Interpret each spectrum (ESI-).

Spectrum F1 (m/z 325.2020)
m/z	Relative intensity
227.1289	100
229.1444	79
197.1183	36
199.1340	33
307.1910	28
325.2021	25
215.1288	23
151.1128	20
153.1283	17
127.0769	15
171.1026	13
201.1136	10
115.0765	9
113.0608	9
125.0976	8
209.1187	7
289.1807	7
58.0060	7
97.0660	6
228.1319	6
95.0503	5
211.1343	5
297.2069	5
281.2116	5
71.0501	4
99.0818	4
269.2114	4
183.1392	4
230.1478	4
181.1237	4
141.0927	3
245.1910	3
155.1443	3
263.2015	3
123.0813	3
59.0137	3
The ion is C18H29O5-. Likely class: Fatty Acyls. Collision energy 27.5.
Fragment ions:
325.2021 C18H29O5- (precursor)
307.1910 C18H27O4-
297.2069 C17H29O4-
289.1807 C18H25O3-
229.1444 C12H21O4-
227.1289 C12H19O4-
215.1288 C11H19O4-
211.1343 C12H19O3-
209.1187 C12H17O3-
201.1136 C10H17O4-
199.1340 C11H19O3-
197.1183 C11H17O3-
171.1026 C9H15O3-
153.1283 C10H17O-
151.1128 C10H15O-
127.0769 C7H11O2-
125.0976 C8H13O-
115.0765 C6H11O2-
113.0608 C6H9O2-
99.0818 C6H11O-
97.0660 C6H9O-
95.0503 C6H7O-
71.0501 C4H7O-

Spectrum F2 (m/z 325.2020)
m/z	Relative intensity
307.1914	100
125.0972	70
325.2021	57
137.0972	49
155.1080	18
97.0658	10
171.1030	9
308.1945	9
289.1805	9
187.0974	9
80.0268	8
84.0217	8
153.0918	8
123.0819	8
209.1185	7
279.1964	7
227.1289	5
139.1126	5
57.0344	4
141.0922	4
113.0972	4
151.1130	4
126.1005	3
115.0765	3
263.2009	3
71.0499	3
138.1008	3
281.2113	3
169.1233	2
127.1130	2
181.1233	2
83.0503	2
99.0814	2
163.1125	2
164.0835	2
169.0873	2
The ion is C18H29O5-. Likely class: Fatty Acyls. Collision energy 27.5.
Fragment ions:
325.2021 C18H29O5- (precursor)
307.1914 C18H27O4-
289.1805 C18H25O3-
279.1964 C17H27O3-
227.1289 C12H19O4-
209.1185 C12H17O3-
187.0974 C9H15O4-
171.1030 C9H15O3-
155.1080 C9H15O2-
153.0918 C9H13O2-
141.0922 C8H13O2-
139.1126 C9H15O-
137.0972 C9H13O-
125.0972 C8H13O-
123.0819 C8H11O-
113.0972 C7H13O-
97.0658 C6H9O-
57.0344 C3H5O-

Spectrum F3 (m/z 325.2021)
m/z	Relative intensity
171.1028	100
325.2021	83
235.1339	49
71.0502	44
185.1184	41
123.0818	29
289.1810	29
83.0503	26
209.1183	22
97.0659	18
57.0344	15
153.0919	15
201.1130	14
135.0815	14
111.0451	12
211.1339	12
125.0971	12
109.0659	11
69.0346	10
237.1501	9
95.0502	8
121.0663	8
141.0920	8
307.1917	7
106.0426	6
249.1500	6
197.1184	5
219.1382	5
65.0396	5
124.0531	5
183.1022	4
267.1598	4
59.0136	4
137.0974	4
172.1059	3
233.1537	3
The ion is C18H29O5-. Collision energy 27.5.
Fragment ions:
325.2021 C18H29O5- (precursor)
307.1917 C18H27O4-
289.1810 C18H25O3-
249.1500 C15H21O3-
237.1501 C14H21O3-
235.1339 C14H19O3-
211.1339 C12H19O3-
209.1183 C12H17O3-
201.1130 C10H17O4-
197.1184 C11H17O3-
185.1184 C10H17O3-
171.1028 C9H15O3-
153.0919 C9H13O2-
141.0920 C8H13O2-
135.0815 C9H11O-
125.0971 C8H13O-
123.0818 C8H11O-
121.0663 C8H9O-
111.0451 C6H7O2-
109.0659 C7H9O-
97.0659 C6H9O-
95.0502 C6H7O-
83.0503 C5H7O-
71.0502 C4H7O-
69.0346 C4H5O-
65.0396 C5H5-
57.0344 C3H5O-

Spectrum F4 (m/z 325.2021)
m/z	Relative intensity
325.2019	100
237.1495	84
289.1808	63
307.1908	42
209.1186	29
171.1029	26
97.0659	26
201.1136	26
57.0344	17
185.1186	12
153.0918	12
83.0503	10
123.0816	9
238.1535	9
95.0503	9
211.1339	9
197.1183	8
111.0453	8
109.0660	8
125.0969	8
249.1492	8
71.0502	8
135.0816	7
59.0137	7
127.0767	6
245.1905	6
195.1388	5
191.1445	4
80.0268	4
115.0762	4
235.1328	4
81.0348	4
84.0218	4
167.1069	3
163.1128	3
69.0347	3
The ion is C18H29O5-. Collision energy 27.5.
Fragment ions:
325.2019 C18H29O5- (precursor)
289.1808 C18H25O3-
249.1492 C15H21O3-
245.1905 C17H25O-
237.1495 C14H21O3-
211.1339 C12H19O3-
209.1186 C12H17O3-
201.1136 C10H17O4-
197.1183 C11H17O3-
195.1388 C12H19O2-
191.1445 C13H19O-
185.1186 C10H17O3-
171.1029 C9H15O3-
153.0918 C9H13O2-
135.0816 C9H11O-
127.0767 C7H11O2-
125.0969 C8H13O-
123.0816 C8H11O-
115.0762 C6H11O2-
111.0453 C6H7O2-
109.0660 C7H9O-
97.0659 C6H9O-
95.0503 C6H7O-
83.0503 C5H7O-
81.0348 C5H5O-
71.0502 C4H7O-
59.0137 C2H3O2-
57.0344 C3H5O-

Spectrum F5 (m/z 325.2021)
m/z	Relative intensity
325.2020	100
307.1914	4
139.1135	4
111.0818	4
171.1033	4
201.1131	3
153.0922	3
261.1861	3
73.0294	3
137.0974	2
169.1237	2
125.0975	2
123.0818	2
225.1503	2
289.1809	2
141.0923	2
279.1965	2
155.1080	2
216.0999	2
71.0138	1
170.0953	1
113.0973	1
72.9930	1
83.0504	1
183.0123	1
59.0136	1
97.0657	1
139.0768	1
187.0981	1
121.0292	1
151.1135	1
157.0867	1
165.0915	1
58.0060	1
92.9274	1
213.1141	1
The ion is C18H29O5-. Collision energy 27.5.
Fragment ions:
325.2020 C18H29O5- (precursor)
307.1914 C18H27O4-
289.1809 C18H25O3-
279.1965 C17H27O3-
261.1861 C17H25O2-
225.1503 C13H21O3-
213.1141 C11H17O4-
201.1131 C10H17O4-
187.0981 C9H15O4-
171.1033 C9H15O3-
169.1237 C10H17O2-
165.0915 C10H13O2-
157.0867 C8H13O3-
155.1080 C9H15O2-
153.0922 C9H13O2-
151.1135 C10H15O-
141.0923 C8H13O2-
139.1135 C9H15O-
139.0768 C8H11O2-
137.0974 C9H13O-
125.0975 C8H13O-
123.0818 C8H11O-
121.0292 C7H5O2-
113.0973 C7H13O-
111.0818 C7H11O-
97.0657 C6H9O-
83.0504 C5H7O-
73.0294 C3H5O2-
72.9930 C2HO3-
71.0138 C3H3O2-
59.0136 C2H3O2-

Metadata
Organism listed for the study: Sagittaria trifolia
Acquired on: Q Exactive
Study: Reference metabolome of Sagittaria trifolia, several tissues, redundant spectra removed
